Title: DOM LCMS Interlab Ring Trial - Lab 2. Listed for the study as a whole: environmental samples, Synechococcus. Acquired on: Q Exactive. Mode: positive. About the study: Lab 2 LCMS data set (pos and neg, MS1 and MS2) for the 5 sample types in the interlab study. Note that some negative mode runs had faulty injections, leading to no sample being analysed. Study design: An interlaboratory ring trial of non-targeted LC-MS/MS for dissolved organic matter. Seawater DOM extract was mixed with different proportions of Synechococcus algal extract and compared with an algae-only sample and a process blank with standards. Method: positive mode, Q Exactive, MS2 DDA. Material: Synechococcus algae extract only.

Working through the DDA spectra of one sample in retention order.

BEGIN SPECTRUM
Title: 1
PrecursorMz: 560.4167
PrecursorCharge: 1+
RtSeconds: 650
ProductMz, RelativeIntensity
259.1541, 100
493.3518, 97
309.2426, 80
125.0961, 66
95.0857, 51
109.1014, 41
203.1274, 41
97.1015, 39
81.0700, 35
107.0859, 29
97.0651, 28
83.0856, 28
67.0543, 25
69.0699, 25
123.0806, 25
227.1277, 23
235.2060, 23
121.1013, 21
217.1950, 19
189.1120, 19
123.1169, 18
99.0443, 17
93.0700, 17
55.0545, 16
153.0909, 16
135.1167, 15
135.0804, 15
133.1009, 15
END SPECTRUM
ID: C30H58NO8+; most likely C30H54O8 as [M+NH4]+. No structure assigned.
Annotated peaks: 493.3518: C29H49O6+; 309.2426: C19H33O3+; 259.1541: C13H23O5+; 235.2060: C16H27O+; 227.1277: C12H19O4+; 217.1950: C16H25+; 203.1274: C10H19O4+; 189.1120: C9H17O4+; 153.0909: C9H13O2+; 135.1167: C10H15+; 135.0804: C9H11O+; 133.1009: C10H13+; 123.1169: C9H15+; 109.1014: C8H13+; 107.0859: C8H11+; 99.0443: C5H7O2+; 97.1015: C7H13+; 97.0651: C6H9O+; 95.0857: C7H11+; 93.0700: C7H9+; 83.0856: C6H11+; 81.0700: C6H9+; 69.0699: C5H9+; 67.0543: C5H7+; 55.0545: C4H7+

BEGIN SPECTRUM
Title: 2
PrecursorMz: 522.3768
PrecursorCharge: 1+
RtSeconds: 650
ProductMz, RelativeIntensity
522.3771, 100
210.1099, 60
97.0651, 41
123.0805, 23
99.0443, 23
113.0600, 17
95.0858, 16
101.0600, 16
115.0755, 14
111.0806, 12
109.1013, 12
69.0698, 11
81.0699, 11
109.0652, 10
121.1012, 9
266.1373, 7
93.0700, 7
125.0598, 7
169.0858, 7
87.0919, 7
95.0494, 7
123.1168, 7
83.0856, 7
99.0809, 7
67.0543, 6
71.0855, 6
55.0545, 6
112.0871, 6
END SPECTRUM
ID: C28H53NNaO6+; most likely C28H53NO6 as [M+Na]+. No structure assigned. Likely class: Glycerolipids. Another ion of the same compound would help confirm this.
Annotated peaks: 522.3771: C28H53NNaO6+ precursor; 266.1373: C12H21NNaO4+; 210.1099: C9H17NNaO3+; 169.0858: C9H13O3+; 125.0598: C7H9O2+; 123.1168: C9H15+; 115.0755: C6H11O2+; 113.0600: C6H9O2+; 111.0806: C7H11O+; 109.1013: C8H13+; 109.0652: C7H9O+; 101.0600: C5H9O2+; 99.0809: C6H11O+; 99.0443: C5H7O2+; 97.0651: C6H9O+; 95.0858: C7H11+; 95.0494: C6H7O+; 93.0700: C7H9+; 83.0856: C6H11+; 81.0699: C6H9+; 71.0855: C5H11+; 69.0698: C5H9+; 67.0543: C5H7+; 55.0545: C4H7+

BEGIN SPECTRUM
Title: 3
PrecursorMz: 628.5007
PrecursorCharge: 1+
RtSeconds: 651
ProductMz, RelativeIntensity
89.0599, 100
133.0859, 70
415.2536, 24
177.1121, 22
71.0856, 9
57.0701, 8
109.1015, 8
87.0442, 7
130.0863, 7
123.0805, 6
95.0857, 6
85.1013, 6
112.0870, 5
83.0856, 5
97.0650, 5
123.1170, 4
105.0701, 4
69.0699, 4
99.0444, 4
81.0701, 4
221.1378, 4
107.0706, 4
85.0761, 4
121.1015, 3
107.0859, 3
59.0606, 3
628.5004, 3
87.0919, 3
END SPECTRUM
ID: Ion formula C32H70NO10+; adduct and structure open. Likely class: Organooxygen compounds.
Annotated peaks: 628.5004: C32H70NO10+ precursor; 415.2536: C18H39O10+; 177.1121: C8H17O4+; 133.0859: C6H13O3+; 123.1170: C9H15+; 109.1015: C8H13+; 105.0701: C8H9+; 99.0444: C5H7O2+; 97.0650: C6H9O+; 95.0857: C7H11+; 89.0599: C4H9O2+; 87.0442: C4H7O2+; 85.1013: C6H13+; 83.0856: C6H11+; 71.0856: C5H11+; 69.0699: C5H9+; 57.0701: C4H9+

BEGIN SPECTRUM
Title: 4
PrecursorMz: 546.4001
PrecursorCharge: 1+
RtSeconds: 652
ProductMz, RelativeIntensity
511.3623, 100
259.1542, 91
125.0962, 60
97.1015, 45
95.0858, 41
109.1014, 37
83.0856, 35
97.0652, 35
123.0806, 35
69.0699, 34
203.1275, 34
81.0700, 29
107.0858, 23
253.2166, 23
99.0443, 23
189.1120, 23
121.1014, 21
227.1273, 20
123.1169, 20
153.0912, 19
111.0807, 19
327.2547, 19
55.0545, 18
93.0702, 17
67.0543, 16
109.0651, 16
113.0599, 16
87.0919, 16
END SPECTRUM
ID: C29H56NO8+; most likely C29H52O8 as [M+NH4]+. No structure assigned.
Annotated peaks: 511.3623: C29H51O7+; 259.1542: C13H23O5+; 253.2166: C16H29O2+; 227.1273: C12H19O4+; 203.1275: C10H19O4+; 189.1120: C9H17O4+; 153.0912: C9H13O2+; 123.1169: C9H15+; 113.0599: C6H9O2+; 111.0807: C7H11O+; 109.1014: C8H13+; 109.0651: C7H9O+; 107.0858: C8H11+; 99.0443: C5H7O2+; 97.1015: C7H13+; 97.0652: C6H9O+; 95.0858: C7H11+; 93.0702: C7H9+; 83.0856: C6H11+; 81.0700: C6H9+; 69.0699: C5H9+; 67.0543: C5H7+; 55.0545: C4H7+

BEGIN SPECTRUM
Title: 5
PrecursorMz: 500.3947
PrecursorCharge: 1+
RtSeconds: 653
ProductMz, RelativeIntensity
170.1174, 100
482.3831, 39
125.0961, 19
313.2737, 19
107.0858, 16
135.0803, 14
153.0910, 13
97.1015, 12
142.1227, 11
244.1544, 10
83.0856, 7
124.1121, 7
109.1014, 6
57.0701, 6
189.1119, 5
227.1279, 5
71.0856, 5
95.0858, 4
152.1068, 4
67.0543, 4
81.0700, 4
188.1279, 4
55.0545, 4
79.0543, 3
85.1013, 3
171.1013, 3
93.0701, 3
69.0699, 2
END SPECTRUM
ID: C28H54NO6+; most likely C28H53NO6 as [M+H]+. No structure assigned. Likely class: Glycerolipids.
Annotated peaks: 482.3831: C28H52NO5+; 313.2737: C19H37O3+; 244.1544: C12H22NO4+; 227.1279: C12H19O4+; 189.1119: C9H17O4+; 170.1174: C9H16NO2+; 153.0910: C9H13O2+; 152.1068: C9H14NO+; 142.1227: C8H16NO+; 135.0803: C9H11O+; 124.1121: C8H14N+; 109.1014: C8H13+; 107.0858: C8H11+; 97.1015: C7H13+; 95.0858: C7H11+; 83.0856: C6H11+; 71.0856: C5H11+; 67.0543: C5H7+; 57.0701: C4H9+

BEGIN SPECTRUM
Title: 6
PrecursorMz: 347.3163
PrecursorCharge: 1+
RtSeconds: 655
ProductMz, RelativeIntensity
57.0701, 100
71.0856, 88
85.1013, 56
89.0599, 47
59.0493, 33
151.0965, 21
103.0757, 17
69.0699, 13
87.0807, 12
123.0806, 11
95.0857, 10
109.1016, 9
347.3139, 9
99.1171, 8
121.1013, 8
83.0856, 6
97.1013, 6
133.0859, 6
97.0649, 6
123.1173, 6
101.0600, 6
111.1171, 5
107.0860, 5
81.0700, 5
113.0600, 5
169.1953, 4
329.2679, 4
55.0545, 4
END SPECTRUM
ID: C20H43O4+; most likely C20H42O4 as [M+H]+. No structure assigned. Likely class: Organooxygen compounds.
Annotated peaks: 347.3139: C20H43O4+ precursor; 169.1953: C12H25+; 151.0965: C6H15O4+; 123.1173: C9H15+; 113.0600: C6H9O2+; 111.1171: C8H15+; 109.1016: C8H13+; 107.0860: C8H11+; 103.0757: C5H11O2+; 101.0600: C5H9O2+; 99.1171: C7H15+; 97.1013: C7H13+; 97.0649: C6H9O+; 95.0857: C7H11+; 87.0807: C5H11O+; 85.1013: C6H13+; 83.0856: C6H11+; 81.0700: C6H9+; 71.0856: C5H11+; 69.0699: C5H9+; 59.0493: C3H7O+; 57.0701: C4H9+

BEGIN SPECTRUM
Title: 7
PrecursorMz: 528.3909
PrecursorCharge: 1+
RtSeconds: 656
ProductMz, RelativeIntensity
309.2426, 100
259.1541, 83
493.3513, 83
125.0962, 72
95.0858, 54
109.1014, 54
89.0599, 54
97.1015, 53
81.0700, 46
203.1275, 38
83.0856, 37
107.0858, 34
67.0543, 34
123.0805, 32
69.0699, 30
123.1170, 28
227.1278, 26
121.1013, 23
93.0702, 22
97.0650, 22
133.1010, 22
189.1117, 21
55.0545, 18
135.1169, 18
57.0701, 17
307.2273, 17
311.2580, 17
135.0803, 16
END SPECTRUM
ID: C29H54NO7+; most likely C29H50O7 as [M+NH4]+. No structure assigned.
Chance of each structure for C29H50O7 [M+NH4]+: CCCC=CCC=CCCCCCCCC(=O)OC(CO)COC(=O)CCCCCCCC(=O)OC (in silico) (10%); CCCC=CCC=CCCCCCCCC(=O)OCC(CO)OC(=O)CCCCCCCC(=O)OC (in silico) (3%); not listed (87%)
Annotated peaks: 493.3513: C29H49O6+; 311.2580: C19H35O3+; 309.2426: C19H33O3+; 307.2273: C19H31O3+; 259.1541: C13H23O5+; 227.1278: C12H19O4+; 203.1275: C10H19O4+; 189.1117: C9H17O4+; 135.1169: C10H15+; 135.0803: C9H11O+; 133.1010: C10H13+; 123.1170: C9H15+; 109.1014: C8H13+; 107.0858: C8H11+; 97.1015: C7H13+; 97.0650: C6H9O+; 95.0858: C7H11+; 93.0702: C7H9+; 83.0856: C6H11+; 81.0700: C6H9+; 69.0699: C5H9+; 67.0543: C5H7+; 57.0701: C4H9+; 55.0545: C4H7+

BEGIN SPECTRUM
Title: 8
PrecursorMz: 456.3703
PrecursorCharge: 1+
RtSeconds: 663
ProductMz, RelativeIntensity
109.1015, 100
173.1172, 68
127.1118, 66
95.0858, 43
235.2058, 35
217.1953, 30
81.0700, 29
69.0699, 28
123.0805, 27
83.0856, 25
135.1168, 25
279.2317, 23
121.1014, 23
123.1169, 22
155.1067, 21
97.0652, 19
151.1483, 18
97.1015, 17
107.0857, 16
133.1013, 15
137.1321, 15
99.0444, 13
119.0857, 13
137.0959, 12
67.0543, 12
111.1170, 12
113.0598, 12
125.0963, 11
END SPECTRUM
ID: C26H50NO5+; most likely C26H46O5 as [M+NH4]+. No structure assigned.
Annotated peaks: 279.2317: C18H31O2+; 235.2058: C16H27O+; 217.1953: C16H25+; 173.1172: C9H17O3+; 155.1067: C9H15O2+; 151.1483: C11H19+; 137.1321: C10H17+; 135.1168: C10H15+; 133.1013: C10H13+; 127.1118: C8H15O+; 123.1169: C9H15+; 119.0857: C9H11+; 113.0598: C6H9O2+; 111.1170: C8H15+; 109.1015: C8H13+; 107.0857: C8H11+; 99.0444: C5H7O2+; 97.1015: C7H13+; 97.0652: C6H9O+; 95.0858: C7H11+; 83.0856: C6H11+; 81.0700: C6H9+; 69.0699: C5H9+; 67.0543: C5H7+

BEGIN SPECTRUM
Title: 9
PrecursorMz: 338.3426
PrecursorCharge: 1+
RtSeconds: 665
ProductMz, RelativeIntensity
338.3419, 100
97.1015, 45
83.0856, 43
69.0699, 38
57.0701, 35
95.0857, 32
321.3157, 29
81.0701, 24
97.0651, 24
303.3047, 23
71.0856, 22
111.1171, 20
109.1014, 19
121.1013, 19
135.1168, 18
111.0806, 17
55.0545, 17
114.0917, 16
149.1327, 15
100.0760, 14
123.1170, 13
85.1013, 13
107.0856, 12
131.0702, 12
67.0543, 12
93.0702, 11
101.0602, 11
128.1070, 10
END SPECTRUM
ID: C22H43NO, seen as [M+H]+: FA 22:1 amide.
Annotated peaks: 338.3419: C22H44NO+ precursor; 321.3157: C22H41O+; 303.3047: C22H39+; 149.1327: C11H17+; 135.1168: C10H15+; 128.1070: C7H14NO+; 123.1170: C9H15+; 114.0917: C6H12NO+; 111.1171: C8H15+; 111.0806: C7H11O+; 109.1014: C8H13+; 107.0856: C8H11+; 100.0760: C5H10NO+; 97.1015: C7H13+; 97.0651: C6H9O+; 95.0857: C7H11+; 93.0702: C7H9+; 85.1013: C6H13+; 83.0856: C6H11+; 81.0701: C6H9+; 71.0856: C5H11+; 69.0699: C5H9+; 67.0543: C5H7+; 57.0701: C4H9+; 55.0545: C4H7+

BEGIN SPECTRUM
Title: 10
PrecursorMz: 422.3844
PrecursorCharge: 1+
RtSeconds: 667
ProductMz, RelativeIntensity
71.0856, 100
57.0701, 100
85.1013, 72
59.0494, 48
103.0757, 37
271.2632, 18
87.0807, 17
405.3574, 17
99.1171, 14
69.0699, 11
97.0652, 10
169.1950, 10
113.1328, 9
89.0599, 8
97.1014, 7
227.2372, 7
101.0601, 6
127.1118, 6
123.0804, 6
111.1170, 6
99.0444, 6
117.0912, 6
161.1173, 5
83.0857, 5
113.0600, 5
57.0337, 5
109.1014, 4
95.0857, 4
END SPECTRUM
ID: C23H52NO5+; most likely C23H48O5 as [M+NH4]+. No structure assigned. Likely class: Organooxygen compounds.
Annotated peaks: 405.3574: C23H49O5+; 227.2372: C15H31O+; 169.1950: C12H25+; 161.1173: C8H17O3+; 127.1118: C8H15O+; 117.0912: C6H13O2+; 113.1328: C8H17+; 113.0600: C6H9O2+; 111.1170: C8H15+; 109.1014: C8H13+; 103.0757: C5H11O2+; 101.0601: C5H9O2+; 99.1171: C7H15+; 99.0444: C5H7O2+; 97.1014: C7H13+; 97.0652: C6H9O+; 95.0857: C7H11+; 87.0807: C5H11O+; 85.1013: C6H13+; 83.0857: C6H11+; 71.0856: C5H11+; 69.0699: C5H9+; 59.0494: C3H7O+; 57.0701: C4H9+; 57.0337: C3H5O+

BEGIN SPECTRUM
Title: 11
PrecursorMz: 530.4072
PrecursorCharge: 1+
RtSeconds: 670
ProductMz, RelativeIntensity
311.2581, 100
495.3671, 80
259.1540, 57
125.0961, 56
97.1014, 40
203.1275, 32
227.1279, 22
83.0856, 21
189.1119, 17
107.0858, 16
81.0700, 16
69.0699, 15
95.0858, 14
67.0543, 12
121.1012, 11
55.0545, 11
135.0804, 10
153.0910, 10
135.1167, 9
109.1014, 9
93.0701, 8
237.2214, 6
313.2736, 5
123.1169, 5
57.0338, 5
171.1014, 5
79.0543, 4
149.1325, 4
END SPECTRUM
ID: C29H56NO7+; most likely C29H52O7 as [M+NH4]+. No structure assigned. Likely class: Glycerolipids.
Annotated peaks: 495.3671: C29H51O6+; 313.2736: C19H37O3+; 311.2581: C19H35O3+; 259.1540: C13H23O5+; 237.2214: C16H29O+; 227.1279: C12H19O4+; 203.1275: C10H19O4+; 189.1119: C9H17O4+; 171.1014: C9H15O3+; 153.0910: C9H13O2+; 149.1325: C11H17+; 135.1167: C10H15+; 135.0804: C9H11O+; 123.1169: C9H15+; 109.1014: C8H13+; 107.0858: C8H11+; 97.1014: C7H13+; 95.0858: C7H11+; 93.0701: C7H9+; 83.0856: C6H11+; 81.0700: C6H9+; 79.0543: C6H7+; 69.0699: C5H9+; 67.0543: C5H7+; 57.0338: C3H5O+; 55.0545: C4H7+

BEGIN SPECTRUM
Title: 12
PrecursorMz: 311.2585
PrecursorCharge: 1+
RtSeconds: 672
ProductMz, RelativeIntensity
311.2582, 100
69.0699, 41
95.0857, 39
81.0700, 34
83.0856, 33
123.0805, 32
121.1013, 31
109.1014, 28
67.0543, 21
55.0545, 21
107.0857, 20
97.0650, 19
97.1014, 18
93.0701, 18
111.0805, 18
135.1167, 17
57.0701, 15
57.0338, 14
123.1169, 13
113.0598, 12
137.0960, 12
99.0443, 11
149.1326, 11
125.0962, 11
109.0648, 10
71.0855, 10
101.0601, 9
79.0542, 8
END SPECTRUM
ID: Ion formula C19H35O3+; adduct and structure open.
Annotated peaks: 311.2582: C19H35O3+ precursor; 149.1326: C11H17+; 135.1167: C10H15+; 123.1169: C9H15+; 113.0598: C6H9O2+; 111.0805: C7H11O+; 109.1014: C8H13+; 109.0648: C7H9O+; 107.0857: C8H11+; 101.0601: C5H9O2+; 99.0443: C5H7O2+; 97.1014: C7H13+; 97.0650: C6H9O+; 95.0857: C7H11+; 93.0701: C7H9+; 83.0856: C6H11+; 81.0700: C6H9+; 79.0542: C6H7+; 71.0855: C5H11+; 69.0699: C5H9+; 67.0543: C5H7+; 57.0701: C4H9+; 57.0338: C3H5O+; 55.0545: C4H7+

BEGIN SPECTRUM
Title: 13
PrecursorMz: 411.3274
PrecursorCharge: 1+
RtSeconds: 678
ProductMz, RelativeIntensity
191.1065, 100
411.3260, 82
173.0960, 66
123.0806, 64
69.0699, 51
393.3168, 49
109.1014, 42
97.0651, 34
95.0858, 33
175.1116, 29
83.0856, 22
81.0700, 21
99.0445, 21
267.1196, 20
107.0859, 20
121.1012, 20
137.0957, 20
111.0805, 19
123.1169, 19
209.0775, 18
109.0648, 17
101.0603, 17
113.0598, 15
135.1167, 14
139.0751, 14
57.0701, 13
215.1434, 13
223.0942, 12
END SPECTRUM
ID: Tentative composition C28H43O2+.
Annotated peaks: 411.3260: C28H43O2+ precursor; 393.3168: C28H41O+; 215.1434: C15H19O+; 191.1065: C12H15O2+; 175.1116: C12H15O+; 173.0960: C12H13O+; 139.0751: C8H11O2+; 135.1167: C10H15+; 123.1169: C9H15+; 113.0598: C6H9O2+; 111.0805: C7H11O+; 109.1014: C8H13+; 109.0648: C7H9O+; 107.0859: C8H11+; 101.0603: C5H9O2+; 99.0445: C5H7O2+; 97.0651: C6H9O+; 95.0858: C7H11+; 83.0856: C6H11+; 81.0700: C6H9+; 69.0699: C5H9+; 57.0701: C4H9+

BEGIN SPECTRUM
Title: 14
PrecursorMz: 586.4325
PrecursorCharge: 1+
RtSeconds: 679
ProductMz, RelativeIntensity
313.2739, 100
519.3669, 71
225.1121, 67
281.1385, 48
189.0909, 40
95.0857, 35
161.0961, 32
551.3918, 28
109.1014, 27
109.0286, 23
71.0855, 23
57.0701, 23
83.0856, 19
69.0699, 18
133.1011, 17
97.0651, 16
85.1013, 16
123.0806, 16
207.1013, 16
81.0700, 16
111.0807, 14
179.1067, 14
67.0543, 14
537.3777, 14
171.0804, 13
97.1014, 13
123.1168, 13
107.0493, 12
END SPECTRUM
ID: C32H60NO8+; most likely C32H56O8 as [M+NH4]+. No structure assigned.
Annotated peaks: 537.3777: C31H53O7+; 519.3669: C31H51O6+; 313.2739: C19H37O3+; 281.1385: C15H21O5+; 225.1121: C12H17O4+; 207.1013: C12H15O3+; 189.0909: C12H13O2+; 179.1067: C11H15O2+; 171.0804: C12H11O+; 161.0961: C11H13O+; 133.1011: C10H13+; 123.1168: C9H15+; 111.0807: C7H11O+; 109.1014: C8H13+; 109.0286: C6H5O2+; 107.0493: C7H7O+; 97.1014: C7H13+; 97.0651: C6H9O+; 95.0857: C7H11+; 85.1013: C6H13+; 83.0856: C6H11+; 81.0700: C6H9+; 71.0855: C5H11+; 69.0699: C5H9+; 67.0543: C5H7+; 57.0701: C4H9+

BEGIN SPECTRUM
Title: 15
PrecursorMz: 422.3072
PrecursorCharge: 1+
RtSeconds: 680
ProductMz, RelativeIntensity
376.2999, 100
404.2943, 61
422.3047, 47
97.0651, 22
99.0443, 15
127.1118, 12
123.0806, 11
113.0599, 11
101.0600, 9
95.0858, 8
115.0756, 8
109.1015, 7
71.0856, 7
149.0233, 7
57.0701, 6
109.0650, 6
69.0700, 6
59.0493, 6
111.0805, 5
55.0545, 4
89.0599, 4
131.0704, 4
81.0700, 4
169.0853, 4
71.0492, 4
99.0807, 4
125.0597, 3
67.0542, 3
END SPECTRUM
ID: Tentative composition C28H40NO2+.
Annotated peaks: 422.3047: C28H40NO2+ precursor; 404.2943: C28H38NO+; 376.2999: C27H38N+; 127.1118: C8H15O+; 115.0756: C6H11O2+; 113.0599: C6H9O2+; 111.0805: C7H11O+; 109.1015: C8H13+; 109.0650: C7H9O+; 101.0600: C5H9O2+; 99.0443: C5H7O2+; 97.0651: C6H9O+; 95.0858: C7H11+; 71.0856: C5H11+; 69.0700: C5H9+; 59.0493: C3H7O+; 57.0701: C4H9+; 55.0545: C4H7+

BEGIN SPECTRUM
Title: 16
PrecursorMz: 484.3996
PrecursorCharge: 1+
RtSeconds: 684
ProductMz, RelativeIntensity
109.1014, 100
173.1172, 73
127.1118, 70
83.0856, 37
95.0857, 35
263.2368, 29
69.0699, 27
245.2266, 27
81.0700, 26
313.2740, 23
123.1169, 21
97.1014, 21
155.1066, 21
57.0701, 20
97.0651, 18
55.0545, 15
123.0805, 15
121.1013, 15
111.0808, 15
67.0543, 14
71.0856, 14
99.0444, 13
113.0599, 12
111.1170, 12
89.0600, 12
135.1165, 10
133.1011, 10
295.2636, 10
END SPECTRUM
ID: Ion formula C28H54NO5+; adduct and structure open.
Annotated peaks: 313.2740: C19H37O3+; 295.2636: C19H35O2+; 263.2368: C18H31O+; 245.2266: C18H29+; 173.1172: C9H17O3+; 155.1066: C9H15O2+; 135.1165: C10H15+; 133.1011: C10H13+; 127.1118: C8H15O+; 123.1169: C9H15+; 113.0599: C6H9O2+; 111.1170: C8H15+; 111.0808: C7H11O+; 109.1014: C8H13+; 99.0444: C5H7O2+; 97.1014: C7H13+; 97.0651: C6H9O+; 95.0857: C7H11+; 83.0856: C6H11+; 81.0700: C6H9+; 71.0856: C5H11+; 69.0699: C5H9+; 67.0543: C5H7+; 57.0701: C4H9+; 55.0545: C4H7+

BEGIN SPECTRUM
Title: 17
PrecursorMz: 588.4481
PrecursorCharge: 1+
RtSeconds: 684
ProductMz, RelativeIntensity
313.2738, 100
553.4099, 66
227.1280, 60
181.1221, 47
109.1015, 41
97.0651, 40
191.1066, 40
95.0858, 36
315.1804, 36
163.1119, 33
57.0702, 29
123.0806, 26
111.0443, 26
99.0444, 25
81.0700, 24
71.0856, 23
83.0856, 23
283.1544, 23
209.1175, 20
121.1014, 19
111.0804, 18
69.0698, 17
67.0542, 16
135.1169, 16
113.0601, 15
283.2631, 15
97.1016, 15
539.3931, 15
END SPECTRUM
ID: C32H62NO8+; most likely C32H58O8 as [M+NH4]+. No structure assigned.
Annotated peaks: 553.4099: C32H57O7+; 539.3931: C31H55O7+; 315.1804: C16H27O6+; 313.2738: C19H37O3+; 283.2631: C18H35O2+; 283.1544: C15H23O5+; 227.1280: C12H19O4+; 209.1175: C12H17O3+; 191.1066: C12H15O2+; 181.1221: C11H17O2+; 163.1119: C11H15O+; 135.1169: C10H15+; 113.0601: C6H9O2+; 111.0804: C7H11O+; 111.0443: C6H7O2+; 109.1015: C8H13+; 99.0444: C5H7O2+; 97.1016: C7H13+; 97.0651: C6H9O+; 95.0858: C7H11+; 83.0856: C6H11+; 81.0700: C6H9+; 71.0856: C5H11+; 69.0698: C5H9+; 67.0542: C5H7+; 57.0702: C4H9+

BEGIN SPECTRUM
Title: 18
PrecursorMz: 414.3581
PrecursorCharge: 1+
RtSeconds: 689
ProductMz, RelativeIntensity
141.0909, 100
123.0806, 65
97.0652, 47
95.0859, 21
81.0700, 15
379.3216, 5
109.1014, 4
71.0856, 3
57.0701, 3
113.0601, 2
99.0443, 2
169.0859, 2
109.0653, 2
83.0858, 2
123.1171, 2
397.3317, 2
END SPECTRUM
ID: Ion formula C24H48NO4+; adduct and structure open.
Annotated peaks: 379.3216: C24H43O3+; 141.0909: C8H13O2+; 97.0652: C6H9O+; 95.0859: C7H11+; 81.0700: C6H9+

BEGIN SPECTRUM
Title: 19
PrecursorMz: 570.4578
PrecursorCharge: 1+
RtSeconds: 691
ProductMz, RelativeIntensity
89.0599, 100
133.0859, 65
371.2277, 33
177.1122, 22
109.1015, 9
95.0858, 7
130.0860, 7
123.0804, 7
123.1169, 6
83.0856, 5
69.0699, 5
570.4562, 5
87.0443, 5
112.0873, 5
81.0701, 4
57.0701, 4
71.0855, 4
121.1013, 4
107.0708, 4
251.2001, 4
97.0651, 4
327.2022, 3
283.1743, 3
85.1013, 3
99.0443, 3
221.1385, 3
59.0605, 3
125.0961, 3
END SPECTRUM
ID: C29H64NO9+; most likely C29H60O9 as [M+NH4]+. No structure assigned. Likely class: Organooxygen compounds.
Chance of each structure for C29H60O9 [M+NH4]+: CCCCCCCCCCCCCOCCOCCOCCOCCOCCOCCOCCOCCO (30%); CC(C)CCCCCCCCCCOCCOCCOCCOCCOCCOCCOCCOCCO (7%); not listed (63%)
Annotated peaks: 570.4562: C29H64NO9+ precursor; 371.2277: C16H35O9+; 177.1122: C8H17O4+; 133.0859: C6H13O3+; 123.1169: C9H15+; 109.1015: C8H13+; 95.0858: C7H11+; 89.0599: C4H9O2+; 87.0443: C4H7O2+; 83.0856: C6H11+; 81.0701: C6H9+; 69.0699: C5H9+

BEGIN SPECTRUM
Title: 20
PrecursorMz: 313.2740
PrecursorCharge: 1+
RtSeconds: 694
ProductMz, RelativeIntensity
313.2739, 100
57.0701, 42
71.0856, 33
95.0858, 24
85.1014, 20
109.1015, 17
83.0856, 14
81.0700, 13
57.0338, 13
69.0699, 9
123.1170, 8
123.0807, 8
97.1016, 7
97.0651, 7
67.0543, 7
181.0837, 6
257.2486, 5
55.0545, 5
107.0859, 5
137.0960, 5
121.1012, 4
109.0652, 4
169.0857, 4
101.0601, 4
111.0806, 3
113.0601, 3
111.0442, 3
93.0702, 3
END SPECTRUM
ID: Ion formula C19H37O3+; adduct and structure open. Likely class: Glycerolipids.
Annotated peaks: 313.2739: C19H37O3+ precursor; 257.2486: C16H33O2+; 123.1170: C9H15+; 113.0601: C6H9O2+; 111.0806: C7H11O+; 111.0442: C6H7O2+; 109.1015: C8H13+; 109.0652: C7H9O+; 107.0859: C8H11+; 101.0601: C5H9O2+; 97.1016: C7H13+; 97.0651: C6H9O+; 95.0858: C7H11+; 93.0702: C7H9+; 85.1014: C6H13+; 83.0856: C6H11+; 81.0700: C6H9+; 71.0856: C5H11+; 69.0699: C5H9+; 67.0543: C5H7+; 57.0701: C4H9+; 57.0338: C3H5O+; 55.0545: C4H7+

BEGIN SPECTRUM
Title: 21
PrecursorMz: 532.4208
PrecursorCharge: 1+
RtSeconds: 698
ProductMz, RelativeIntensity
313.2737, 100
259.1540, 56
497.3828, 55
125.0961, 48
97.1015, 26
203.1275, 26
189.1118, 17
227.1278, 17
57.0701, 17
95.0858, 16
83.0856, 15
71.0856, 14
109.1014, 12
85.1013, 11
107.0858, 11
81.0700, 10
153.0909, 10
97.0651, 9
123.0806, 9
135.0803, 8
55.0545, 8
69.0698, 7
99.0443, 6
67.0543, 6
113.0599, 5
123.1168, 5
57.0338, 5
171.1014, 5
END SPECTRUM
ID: C29H58NO7+; most likely C29H54O7 as [M+NH4]+. No structure assigned. Likely class: Glycerolipids.
Chance of each structure for C29H54O7 [M+NH4]+: CCCCCCCCCCCCCCCC(=O)OCC(CO)OC(=O)CCCCCCCC(=O)OC (in silico) (5%); CCCCCCCCCCCCCCCC(=O)OC(CO)COC(=O)CCCCCCCC(=O)OC (in silico) (5%); not listed (90%)
Annotated peaks: 497.3828: C29H53O6+; 313.2737: C19H37O3+; 259.1540: C13H23O5+; 227.1278: C12H19O4+; 203.1275: C10H19O4+; 189.1118: C9H17O4+; 171.1014: C9H15O3+; 153.0909: C9H13O2+; 135.0803: C9H11O+; 123.1168: C9H15+; 113.0599: C6H9O2+; 109.1014: C8H13+; 107.0858: C8H11+; 99.0443: C5H7O2+; 97.1015: C7H13+; 97.0651: C6H9O+; 95.0858: C7H11+; 85.1013: C6H13+; 83.0856: C6H11+; 81.0700: C6H9+; 71.0856: C5H11+; 69.0698: C5H9+; 67.0543: C5H7+; 57.0701: C4H9+; 57.0338: C3H5O+; 55.0545: C4H7+

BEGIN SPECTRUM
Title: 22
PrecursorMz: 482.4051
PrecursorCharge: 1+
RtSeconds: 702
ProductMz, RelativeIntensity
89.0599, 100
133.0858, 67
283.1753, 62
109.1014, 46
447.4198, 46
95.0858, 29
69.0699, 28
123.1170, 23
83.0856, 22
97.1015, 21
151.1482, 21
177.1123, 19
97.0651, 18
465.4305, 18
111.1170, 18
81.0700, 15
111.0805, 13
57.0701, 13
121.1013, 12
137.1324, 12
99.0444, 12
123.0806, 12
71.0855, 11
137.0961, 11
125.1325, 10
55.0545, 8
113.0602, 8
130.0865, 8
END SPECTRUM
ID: C25H56NO7+; most likely C25H52O7 as [M+NH4]+. No structure assigned.
Chance of each structure for C25H52O7 [M+NH4]+: CCCCCCCCCCCCCOCCOCCOCCOCCOCCOCCO (15%); CCCCCCCCCCCC(C)OCCOCCOCCOCCOCCOCCO (in silico) (5%); not listed (80%)
Annotated peaks: 283.1753: C12H27O7+; 151.1482: C11H19+; 137.1324: C10H17+; 125.1325: C9H17+; 123.1170: C9H15+; 113.0602: C6H9O2+; 111.1170: C8H15+; 111.0805: C7H11O+; 109.1014: C8H13+; 99.0444: C5H7O2+; 97.1015: C7H13+; 97.0651: C6H9O+; 95.0858: C7H11+; 83.0856: C6H11+; 81.0700: C6H9+; 71.0855: C5H11+; 69.0699: C5H9+; 57.0701: C4H9+; 55.0545: C4H7+
